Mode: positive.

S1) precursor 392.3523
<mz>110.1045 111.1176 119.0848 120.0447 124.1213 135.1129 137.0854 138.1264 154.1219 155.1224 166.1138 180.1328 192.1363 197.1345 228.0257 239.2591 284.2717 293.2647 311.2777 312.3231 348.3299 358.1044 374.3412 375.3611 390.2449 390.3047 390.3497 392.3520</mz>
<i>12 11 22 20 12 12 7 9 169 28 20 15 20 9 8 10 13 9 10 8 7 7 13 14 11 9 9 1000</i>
<assignment>"" "C8H15+" "C9H11+" "C7H6NO+" "" "" "" "" "C9H16NO+" "" "" "" "" "" "" "" "" "" "" "" "" "" "C25H44NO+" "" "" "" "" "C25H46NO2+ (precursor)"</assignment>
Annotation: Ion formula C25H46NO2+; adduct and structure open. Estimated probability 0.95. Retention 499 s.
Chance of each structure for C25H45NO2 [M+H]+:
- 8% N-(6-cyclopropyl-6-oxohex-1-en-2-yl)hexadecanamide, C=C(CCCC(=O)C1CC1)NC(=O)CCCCCCCCCCCCCCC
- 8% CCCCCCCCC(CCCCCC)C(=O)NC12CC(C(=O)C(C)C)(C1)C2
- 7% CCCCCCCCCCCCCCCC(=O)NC12CC(C(=O)C(C)C)(C1)C2
- 77% other

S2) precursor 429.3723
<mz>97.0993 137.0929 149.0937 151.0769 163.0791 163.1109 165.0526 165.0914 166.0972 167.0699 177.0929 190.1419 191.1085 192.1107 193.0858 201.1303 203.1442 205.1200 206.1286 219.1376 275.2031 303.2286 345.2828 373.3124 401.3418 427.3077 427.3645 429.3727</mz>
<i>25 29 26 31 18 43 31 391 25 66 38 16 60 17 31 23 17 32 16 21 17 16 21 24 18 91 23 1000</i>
<assignment>"" "" "" "" "" "C11H15O+" "" "C10H13O2+" "" "" "" "" "" "" "" "" "" "" "" "C14H19O2+" "" "" "" "" "C27H45O2+" "" "" "C29H49O2+ (precursor)"</assignment>
Annotation: Ion formula C29H49O2+; adduct and structure open. Estimated probability 0.98. Retention 560 s.

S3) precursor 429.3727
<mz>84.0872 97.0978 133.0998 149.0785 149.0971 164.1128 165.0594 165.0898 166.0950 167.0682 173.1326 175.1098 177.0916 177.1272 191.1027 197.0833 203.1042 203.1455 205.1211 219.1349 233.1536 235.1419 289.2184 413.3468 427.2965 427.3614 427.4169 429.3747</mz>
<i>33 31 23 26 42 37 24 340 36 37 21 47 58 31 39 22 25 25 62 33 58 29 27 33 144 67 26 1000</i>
<assignment>"" "" "" "" "" "" "" "C10H13O2+" "" "" "C13H17+" "" "C11H13O2+" "C12H17O+" "" "" "" "" "C13H17O2+" "" "C15H21O2+" "" "" "" "" "" "" "C29H49O2+ (precursor)"</assignment>
Annotation: Ion formula C29H49O2+; adduct and structure open. Estimated probability 0.98. Retention 552 s.

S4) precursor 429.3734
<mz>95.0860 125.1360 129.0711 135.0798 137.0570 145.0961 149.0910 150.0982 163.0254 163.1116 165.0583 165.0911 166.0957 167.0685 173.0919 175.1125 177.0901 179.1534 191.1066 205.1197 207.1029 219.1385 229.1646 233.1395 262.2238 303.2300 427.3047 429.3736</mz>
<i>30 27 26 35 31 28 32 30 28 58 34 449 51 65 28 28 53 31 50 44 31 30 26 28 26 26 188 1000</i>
<assignment>"C7H11+" "" "" "C9H11O+" "" "" "" "" "" "C11H15O+" "" "C10H13O2+" "" "" "" "C12H15O+" "C11H13O2+" "" "C12H15O2+" "" "" "C14H19O2+" "" "" "" "C20H31O2+" "" "C29H49O2+ (precursor)"</assignment>
Annotation: Ion formula C29H49O2+; adduct and structure open. Estimated probability 0.97. Retention 551 s.

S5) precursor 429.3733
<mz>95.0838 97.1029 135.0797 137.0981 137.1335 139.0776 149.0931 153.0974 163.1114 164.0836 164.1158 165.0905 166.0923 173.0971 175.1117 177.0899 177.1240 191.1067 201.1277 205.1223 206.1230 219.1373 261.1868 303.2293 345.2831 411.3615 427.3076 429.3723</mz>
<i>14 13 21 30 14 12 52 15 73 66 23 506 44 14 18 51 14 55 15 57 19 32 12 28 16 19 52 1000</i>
<assignment>"" "" "C9H11O+" "" "" "" "" "" "C11H15O+" "C10H12O2+•" "" "C10H13O2+" "" "" "" "C11H13O2+" "" "C12H15O2+" "" "C13H17O2+" "" "C14H19O2+" "" "C20H31O2+" "" "" "" "C29H49O2+ (precursor)"</assignment>
Annotation: Ion formula C29H49O2+; adduct and structure open. Likely class: Prenol lipids. Estimated probability 0.96. Retention 586 s.

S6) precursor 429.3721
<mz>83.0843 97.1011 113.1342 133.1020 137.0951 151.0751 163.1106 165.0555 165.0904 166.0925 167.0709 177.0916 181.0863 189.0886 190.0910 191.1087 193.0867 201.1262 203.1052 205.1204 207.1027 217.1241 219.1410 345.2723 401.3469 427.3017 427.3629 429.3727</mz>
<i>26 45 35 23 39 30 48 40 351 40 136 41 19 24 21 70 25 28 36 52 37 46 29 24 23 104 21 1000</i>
<assignment>"C6H11+" "C7H13+" "" "" "C9H13O+" "C9H11O2+" "C11H15O+" "" "C10H13O2+" "" "" "C11H13O2+" "" "" "" "" "" "C14H17O+" "C13H15O2+" "" "" "" "" "" "" "" "" "C29H49O2+ (precursor)"</assignment>
Annotation: Ion formula C29H49O2+; adduct and structure open. Estimated probability 0.96. Retention 559 s.

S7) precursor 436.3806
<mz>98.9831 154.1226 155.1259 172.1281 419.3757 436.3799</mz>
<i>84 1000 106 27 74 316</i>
<assignment>"" "C9H16NO+" "" "" "" "C27H50NO3+ (precursor)"</assignment>
Annotation: Likely formula C27H49NO3 ([M+H]+, ion C27H50NO3+). Estimated probability 0.98. Retention 483 s.

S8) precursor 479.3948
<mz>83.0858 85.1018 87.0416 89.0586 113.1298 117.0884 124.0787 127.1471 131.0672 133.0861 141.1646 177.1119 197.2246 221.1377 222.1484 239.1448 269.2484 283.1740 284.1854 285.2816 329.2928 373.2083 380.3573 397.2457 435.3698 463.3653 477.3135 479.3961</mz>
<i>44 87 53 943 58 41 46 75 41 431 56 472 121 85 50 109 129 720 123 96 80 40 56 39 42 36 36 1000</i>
<assignment>"C6H11+" "C6H13+" "" "" "" "" "" "C9H19+" "" "" "" "" "" "" "" "" "" "C12H27O7+" "" "" "" "" "" "" "C24H51O6+" "" "" "C26H55O7+ (precursor)"</assignment>
Annotation: Likely formula C26H54O7 ([M+H]+, ion C26H55O7+). Likely class: Organooxygen compounds. Estimated probability 0.95. Retention 443 s.
Chance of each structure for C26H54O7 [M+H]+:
- 47% 3,6,9,12,15,18-Hexaoxadotriacontan-1-ol, CCCCCCCCCCCCCCOCCOCCOCCOCCOCCOCCO
- 53% other

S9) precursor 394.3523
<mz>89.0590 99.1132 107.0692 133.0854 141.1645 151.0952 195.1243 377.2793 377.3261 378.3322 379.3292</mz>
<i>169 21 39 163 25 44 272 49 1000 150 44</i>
<assignment>"" "" "" "" "" "C6H15O4+" "" "" "C21H45O5+" "" ""</assignment>
Annotation: Likely formula C21H44O5 ([M+NH4]+, ion C21H48NO5+). Likely class: Organooxygen compounds. Estimated probability 0.91. Retention 424 s.
Chance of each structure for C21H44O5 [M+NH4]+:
- 25% 2-[2-[2-(2-tridecoxyethoxy)ethoxy]ethoxy]ethanol, CCCCCCCCCCCCCOCCOCCOCCOCCO
- 3% 2-[2-[2-[2-(11-methyldodecoxy)ethoxy]ethoxy]ethoxy]ethanol, CC(C)CCCCCCCCCCOCCOCCOCCOCCO
- 72% other

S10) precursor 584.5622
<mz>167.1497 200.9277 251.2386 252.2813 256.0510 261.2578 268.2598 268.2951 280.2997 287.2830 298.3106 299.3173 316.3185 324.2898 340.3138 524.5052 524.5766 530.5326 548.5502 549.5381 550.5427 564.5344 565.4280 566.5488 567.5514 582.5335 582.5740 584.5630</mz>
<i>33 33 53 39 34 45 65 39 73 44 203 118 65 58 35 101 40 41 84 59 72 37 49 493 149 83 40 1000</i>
<assignment>"" "" "" "" "" "C19H33+" "" "" "C19H38N+" "" "C19H40NO+" "" "C19H42NO2+" "" "" "C33H66NO3+" "" "" "" "" "" "" "" "C36H72NO3+" "" "" "" "C36H74NO4+ (precursor)"</assignment>
Annotation: Ion formula C36H74NO4+; adduct and structure open. Likely class: Sphingolipids. Estimated probability 0.95. Retention 598 s.

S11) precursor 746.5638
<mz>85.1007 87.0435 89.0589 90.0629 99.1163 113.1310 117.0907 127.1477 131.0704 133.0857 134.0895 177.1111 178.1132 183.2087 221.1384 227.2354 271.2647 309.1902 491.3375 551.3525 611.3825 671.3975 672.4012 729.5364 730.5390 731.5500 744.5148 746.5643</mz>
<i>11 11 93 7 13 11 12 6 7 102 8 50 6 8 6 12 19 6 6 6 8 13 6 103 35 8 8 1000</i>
<assignment>"C6H13+" "C4H7O2+" "C4H9O2+" "" "C7H15+" "" "C6H13O2+" "C9H19+" "C6H11O3+" "C6H13O3+" "" "" "" "" "C10H21O5+" "C15H31O+" "" "C14H29O7+" "" "" "" "" "" "C37H77O13+" "" "" "" "C37H80NO13+ (precursor)"</assignment>
Annotation: Likely formula C37H76O13 ([M+NH4]+, ion C37H80NO13+). Likely class: Organooxygen compounds. Estimated probability 0.95. Retention 416 s.
Chance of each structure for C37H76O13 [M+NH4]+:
- 34% CCCCCCCCCCCCCOCCOCCOCCOCCOCCOCCOCCOCCOCCOCCOCCOCCO
- 6% CC(C)CCCCCCCCCCOCCOCCOCCOCCOCCOCCOCCOCCOCCOCCOCCOCCO
- 60% other

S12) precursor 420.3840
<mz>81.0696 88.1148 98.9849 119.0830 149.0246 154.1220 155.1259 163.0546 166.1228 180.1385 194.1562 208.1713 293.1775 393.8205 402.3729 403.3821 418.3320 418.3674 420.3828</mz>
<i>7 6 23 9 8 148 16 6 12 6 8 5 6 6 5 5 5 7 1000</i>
<assignment>"C6H9+" "" "" "" "" "C9H16NO+" "" "" "C10H16NO+" "C11H18NO+" "" "" "" "" "" "" "" "" "C27H50NO2+ (precursor)"</assignment>
Annotation: Ion formula C27H50NO2+; adduct and structure open. Estimated probability 0.98. Retention 532 s.

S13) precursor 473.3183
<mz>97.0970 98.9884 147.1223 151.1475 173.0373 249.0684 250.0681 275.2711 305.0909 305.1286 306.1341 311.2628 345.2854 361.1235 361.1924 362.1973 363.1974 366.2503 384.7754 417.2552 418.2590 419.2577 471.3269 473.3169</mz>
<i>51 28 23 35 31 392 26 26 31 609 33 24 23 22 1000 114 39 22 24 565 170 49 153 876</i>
<assignment>"" "" "" "" "" "" "" "" "" "C17H22O3P+" "" "" "" "" "C21H30O3P+" "" "" "" "" "C25H38O3P+" "" "" "" "C29H46O3P+ (precursor)"</assignment>
Annotation: Likely formula C29H45O3P ([M+H]+, ion C29H46O3P+). Likely class: Benzene and substituted derivatives. Estimated probability 0.92. Retention 507 s.
Chance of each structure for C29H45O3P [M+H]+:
- 25% CC(C)(C)c1ccc(OP(C)(=O)Oc2ccc(C(C)(C)C)cc2C(C)(C)C)c(C(C)(C)C)c1
- 14% bis(2,4-ditert-butylphenyl) methyl phosphite, COP(Oc1ccc(C(C)(C)C)cc1C(C)(C)C)Oc1ccc(C(C)(C)C)cc1C(C)(C)C
- 11% Cc1cc(C(C)(C)C)c(OP(O)Oc2ccc(C(C)(C)C)cc2C(C)(C)C)c(C(C)(C)C)c1
- 50% other

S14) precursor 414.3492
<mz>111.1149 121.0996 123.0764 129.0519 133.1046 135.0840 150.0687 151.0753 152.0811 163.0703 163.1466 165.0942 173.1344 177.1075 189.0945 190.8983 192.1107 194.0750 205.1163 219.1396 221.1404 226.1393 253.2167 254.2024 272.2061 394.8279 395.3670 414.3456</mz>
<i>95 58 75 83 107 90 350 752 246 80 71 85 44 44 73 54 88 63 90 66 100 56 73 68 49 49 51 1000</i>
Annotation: Not annotated. Retention 547 s.

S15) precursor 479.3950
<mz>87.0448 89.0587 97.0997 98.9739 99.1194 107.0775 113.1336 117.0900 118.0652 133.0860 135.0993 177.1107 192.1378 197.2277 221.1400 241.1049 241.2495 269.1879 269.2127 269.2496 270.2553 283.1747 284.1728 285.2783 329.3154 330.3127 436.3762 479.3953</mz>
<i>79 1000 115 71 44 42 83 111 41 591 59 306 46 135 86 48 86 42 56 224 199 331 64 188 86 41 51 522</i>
<assignment>"C4H7O2+" "" "" "" "" "" "" "C6H13O2+" "" "" "" "" "" "" "" "" "" "" "" "" "" "C12H27O7+" "" "C18H37O2+" "" "" "" "C26H55O7+ (precursor)"</assignment>
Annotation: Likely formula C26H54O7 ([M+H]+, ion C26H55O7+). Likely class: Organooxygen compounds. Estimated probability 0.93. Retention 441 s.
Chance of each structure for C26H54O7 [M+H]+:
- 47% 3,6,9,12,15,18-Hexaoxadotriacontan-1-ol, CCCCCCCCCCCCCCOCCOCCOCCOCCOCCOCCO
- 53% other

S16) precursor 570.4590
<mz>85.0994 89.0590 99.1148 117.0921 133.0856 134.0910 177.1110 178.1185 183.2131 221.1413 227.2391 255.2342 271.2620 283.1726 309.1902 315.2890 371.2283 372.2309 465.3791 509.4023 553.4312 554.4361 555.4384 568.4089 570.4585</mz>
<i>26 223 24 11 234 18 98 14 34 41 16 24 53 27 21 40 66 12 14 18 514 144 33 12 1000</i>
<assignment>"" "C4H9O2+" "" "" "C6H13O3+" "" "" "" "" "" "" "" "C17H35O2+" "" "C14H29O7+" "" "C16H35O9+" "" "" "" "C29H61O9+" "" "" "" "C29H64NO9+ (precursor)"</assignment>
Annotation: Likely formula C29H60O9 ([M+NH4]+, ion C29H64NO9+). Likely class: Organooxygen compounds. Estimated probability 0.96. Retention 419 s.
Chance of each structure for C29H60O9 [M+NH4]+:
- 33% CCCCCCCCCCCCCOCCOCCOCCOCCOCCOCCOCCOCCO
- 7% CC(C)CCCCCCCCCCOCCOCCOCCOCCOCCOCCOCCOCCO
- 60% other

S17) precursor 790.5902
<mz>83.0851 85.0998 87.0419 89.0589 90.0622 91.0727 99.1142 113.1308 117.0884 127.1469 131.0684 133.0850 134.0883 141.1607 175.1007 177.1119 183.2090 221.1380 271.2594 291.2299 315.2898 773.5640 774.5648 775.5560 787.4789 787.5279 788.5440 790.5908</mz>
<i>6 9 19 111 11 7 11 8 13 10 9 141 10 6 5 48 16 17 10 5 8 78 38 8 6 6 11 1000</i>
<assignment>"C6H11+" "" "" "C4H9O2+" "" "" "" "" "" "C9H19+" "" "C6H13O3+" "" "" "" "" "" "C10H21O5+" "" "" "C19H39O3+" "C39H81O14+" "" "" "" "" "" "C39H84NO14+ (precursor)"</assignment>
Annotation: Likely formula C39H80O14 ([M+NH4]+, ion C39H84NO14+). Likely class: Organooxygen compounds. Estimated probability 0.90. Retention 415 s.
Chance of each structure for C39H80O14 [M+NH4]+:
- 37% CCCCCCCCCCCCCOCCOCCOCCOCCOCCOCCOCCOCCOCCOCCOCCOCCOCCO
- 6% CC(C)CCCCCCCCCCOCCOCCOCCOCCOCCOCCOCCOCCOCCOCCOCCOCCOCCO
- 57% other

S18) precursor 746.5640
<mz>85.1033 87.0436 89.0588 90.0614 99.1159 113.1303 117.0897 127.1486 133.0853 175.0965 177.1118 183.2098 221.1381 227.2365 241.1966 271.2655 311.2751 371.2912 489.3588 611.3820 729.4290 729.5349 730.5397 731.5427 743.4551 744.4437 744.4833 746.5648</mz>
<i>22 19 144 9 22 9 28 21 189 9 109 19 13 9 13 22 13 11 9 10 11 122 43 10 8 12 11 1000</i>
<assignment>"" "C4H7O2+" "C4H9O2+" "" "C7H15+" "" "" "C9H19+" "C6H13O3+" "C8H15O4+" "" "C13H27+" "C10H21O5+" "C15H31O+" "" "" "" "C25H39O2+" "" "" "" "C37H77O13+" "" "" "" "" "" "C37H80NO13+ (precursor)"</assignment>
Annotation: Likely formula C37H76O13 ([M+NH4]+, ion C37H80NO13+). Likely class: Organooxygen compounds. Estimated probability 0.94. Retention 417 s.
Chance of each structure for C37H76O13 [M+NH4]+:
- 34% CCCCCCCCCCCCCOCCOCCOCCOCCOCCOCCOCCOCCOCCOCCOCCOCCO
- 6% CC(C)CCCCCCCCCCOCCOCCOCCOCCOCCOCCOCCOCCOCCOCCOCCOCCO
- 60% other

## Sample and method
Sample origin: Homo sapiens
MS platform: maXis
Study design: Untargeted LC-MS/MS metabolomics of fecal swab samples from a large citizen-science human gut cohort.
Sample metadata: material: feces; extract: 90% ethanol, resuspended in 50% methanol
Study: AmericanGut3K dataset
